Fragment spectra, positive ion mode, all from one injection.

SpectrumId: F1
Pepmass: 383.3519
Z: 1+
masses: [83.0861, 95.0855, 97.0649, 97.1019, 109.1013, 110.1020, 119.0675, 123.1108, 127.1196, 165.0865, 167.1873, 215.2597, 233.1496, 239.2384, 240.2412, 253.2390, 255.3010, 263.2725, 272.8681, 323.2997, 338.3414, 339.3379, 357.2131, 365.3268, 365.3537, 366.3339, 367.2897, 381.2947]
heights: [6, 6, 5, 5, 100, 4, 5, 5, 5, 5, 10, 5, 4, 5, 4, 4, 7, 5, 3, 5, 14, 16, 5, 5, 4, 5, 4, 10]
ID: Composition C24H47O3+; not identified further. (p = 0.91). tR 7.8 min.
Peak assignments: m/z 263.2725 C19H35+; m/z 109.1013 C8H13+; m/z 97.1019 C7H13+; m/z 97.0649 C6H9O+; m/z 95.0855 C7H11+; m/z 83.0861 C6H11+

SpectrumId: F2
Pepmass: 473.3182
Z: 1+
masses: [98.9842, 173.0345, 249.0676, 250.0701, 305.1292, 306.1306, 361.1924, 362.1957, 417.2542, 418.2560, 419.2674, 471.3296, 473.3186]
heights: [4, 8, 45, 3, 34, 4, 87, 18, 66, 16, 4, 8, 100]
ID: Ion C29H46O3P+, likely [M+H]+ of C29H45O3P; structure open. Likely class: Benzene and substituted derivatives. (p = 0.92). tR 8.4 min.
Peak assignments: m/z 473.3186 precursor; m/z 417.2542 C25H38O3P+ loss of C4H8; m/z 361.1924 C21H30O3P+; m/z 305.1292 C17H22O3P+; m/z 249.0676 C13H14O3P+
Candidates for C29H45O3P [M+H]+, with the chance of each: CC(C)(C)c1ccc(OP(C)(=O)Oc2ccc(C(C)(C)C)cc2C(C)(C)C)c(C(C)(C)C)c1, p=25%; bis(2,4-ditert-butylphenyl) methyl phosphite, COP(Oc1ccc(C(C)(C)C)cc1C(C)(C)C)Oc1ccc(C(C)(C)C)cc1C(C)(C)C, p=14%; Cc1cc(C(C)(C)C)c(OP(O)Oc2ccc(C(C)(C)C)cc2C(C)(C)C)c(C(C)(C)C)c1, p=11%; something else, p=50%

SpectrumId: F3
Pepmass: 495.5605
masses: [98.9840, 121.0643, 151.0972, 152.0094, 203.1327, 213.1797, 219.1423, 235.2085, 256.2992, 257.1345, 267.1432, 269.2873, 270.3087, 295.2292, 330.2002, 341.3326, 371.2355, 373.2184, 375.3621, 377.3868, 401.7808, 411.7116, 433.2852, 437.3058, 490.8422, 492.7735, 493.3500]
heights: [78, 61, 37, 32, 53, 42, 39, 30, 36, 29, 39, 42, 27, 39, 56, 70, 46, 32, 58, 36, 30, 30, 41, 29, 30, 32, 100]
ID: No confident match or formula. tR 8.5 min.

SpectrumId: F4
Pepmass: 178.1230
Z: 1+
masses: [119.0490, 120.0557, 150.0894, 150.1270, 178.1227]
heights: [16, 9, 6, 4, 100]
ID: Ion C11H16NO+, likely [M+H]+ of C11H15NO; structure open. (p = 0.95). tR 9.6 min.
Peak assignments: m/z 178.1227 precursor; m/z 150.1270 C10H16N+ loss of CO; m/z 120.0557 C8H8O+•; m/z 119.0490 C8H7O+ loss of C3H9N
Candidates for C11H15NO [M+H]+, with the chance of each: 4-(Diethylamino)benzaldehyde, CCN(CC)c1ccc(C=O)cc1, p=43%; something else, p=57%

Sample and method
Species: Homo sapiens
Acquired on: maXis impact HD
Study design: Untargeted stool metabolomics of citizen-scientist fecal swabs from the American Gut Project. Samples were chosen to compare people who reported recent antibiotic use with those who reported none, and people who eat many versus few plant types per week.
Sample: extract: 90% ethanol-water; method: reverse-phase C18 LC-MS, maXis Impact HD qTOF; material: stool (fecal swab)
Project: American Gut Phase 1 - Metabolomics
Repository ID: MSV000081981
